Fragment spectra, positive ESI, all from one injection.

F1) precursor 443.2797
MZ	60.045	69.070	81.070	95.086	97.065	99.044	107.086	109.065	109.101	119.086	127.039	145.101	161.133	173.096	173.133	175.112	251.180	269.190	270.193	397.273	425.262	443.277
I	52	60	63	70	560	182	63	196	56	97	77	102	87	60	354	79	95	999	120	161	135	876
annotation	-	C5H9+	C6H9+	C7H11+	C6H9O+	C5H7O2+	C8H11+	C7H9O+	C8H13+	C9H11+	C6H7O3+	C11H13+	C12H17+	C12H13O+	C13H17+	C12H15O+	C19H23+	C19H25O+	-	C26H37O3+ (loss of CH2O2)	-	C27H39O5+ precursor
-> The ion is C27H39O5+. Likely class: Steroids and steroid derivatives. Retention time: 6.4 min.

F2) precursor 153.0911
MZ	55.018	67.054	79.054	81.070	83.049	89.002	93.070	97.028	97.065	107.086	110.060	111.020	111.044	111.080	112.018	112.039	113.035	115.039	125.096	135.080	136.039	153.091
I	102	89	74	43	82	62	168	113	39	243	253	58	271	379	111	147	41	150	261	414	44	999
annotation	C3H3O+ (loss of C6H10O)	C5H7+ (loss of C4H6O2)	C6H7+ (loss of C3H6O2)	C6H9+ (loss of C3H4O2)	C5H7O+ (loss of C4H6O)	-	C7H9+ (loss of C2H4O2)	C5H5O2+ (loss of C4H8)	C6H9O+ (loss of C3H4O)	C8H11+ (loss of CH2O2)	-	-	C6H7O2+ (loss of C3H6)	C7H11O+ (loss of C2H2O)	-	-	-	-	C8H13O+ (loss of CO)	C9H11O+ (loss of H2O)	-	C9H13O2+ precursor
-> The ion is C9H13O2+. Retention time: 6.4 min.

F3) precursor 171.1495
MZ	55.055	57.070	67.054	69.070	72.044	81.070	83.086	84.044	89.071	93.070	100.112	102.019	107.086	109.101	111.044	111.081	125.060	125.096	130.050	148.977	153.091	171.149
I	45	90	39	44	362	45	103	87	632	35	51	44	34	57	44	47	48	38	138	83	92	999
annotation	C4H7+	C4H9+	C5H7+	C5H9+	C3H6NO+ (loss of C6H13N)	C6H9+ (loss of C3H10N2O)	C6H11+ (loss of C3H8N2O)	C4H6NO+ (loss of C5H13N)	C3H9N2O+ (loss of C6H10)	C7H9+ (loss of C2H10N2O)	C6H14N+ (loss of C3H5NO)	-	C8H11+ (loss of CH8N2O)	C8H13+ (loss of CH6N2O)	-	C7H11O+ (loss of C2H8N2)	-	C8H13O+ (loss of CH6N2)	-	-	-	C9H19N2O+ precursor
-> C9H19N2O+; most likely C9H18N2O as [M+H]+. No structure assigned. Retention time: 6.4 min.
Candidates for C9H18N2O [M+H]+, with the chance of each: 3-Cyclohexyl-1,1-dimethylurea, CN(C)C(=O)NC1CCCCC1 (14%); none of these (86%)

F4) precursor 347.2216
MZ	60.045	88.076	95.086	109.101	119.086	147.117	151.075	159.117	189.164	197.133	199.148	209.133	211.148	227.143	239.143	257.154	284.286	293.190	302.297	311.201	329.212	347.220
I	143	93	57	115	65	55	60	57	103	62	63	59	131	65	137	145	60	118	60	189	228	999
annotation	-	-	C7H11+	C8H13+	C9H11+	C11H15+	C9H11O2+	C12H15+	C14H21+	C15H17+	C15H19+	-	C16H19+	C16H19O+	-	C17H21O2+ (loss of C4H10O2)	-	C21H25O+ (loss of 3 H2O)	-	C21H27O2+ (loss of 2 H2O)	C21H29O3+ (loss of H2O)	C21H31O4+ precursor
-> The ion is C21H31O4+. Retention time: 6.4 min.

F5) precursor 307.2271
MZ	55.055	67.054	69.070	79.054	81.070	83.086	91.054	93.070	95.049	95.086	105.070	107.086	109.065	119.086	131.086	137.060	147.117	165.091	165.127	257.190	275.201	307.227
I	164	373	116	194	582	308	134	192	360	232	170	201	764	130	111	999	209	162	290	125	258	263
annotation	C4H7+	C5H7+	C5H9+	C6H7+	C6H9+	C6H11+	C7H7+	C7H9+	C6H7O+	C7H11+	C8H9+	C8H11+	C7H9O+	C9H11+	C10H11+	C8H9O2+	C11H15+	C10H13O2+	C11H17O+	C18H25O+ (loss of CH6O2)	C18H27O2+ (loss of CH4O)	C19H31O3+ precursor
-> The ion is C19H31O3+. Retention time: 6.4 min.

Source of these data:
Organism or sample type: Alternaria
Acquired on: Q Exactive
Material: fungal culture extract
Method: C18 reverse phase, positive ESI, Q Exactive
Extract: ethyl acetate
Time: 3 weeks
Project: Chemical and Genetic Fungal Diversity
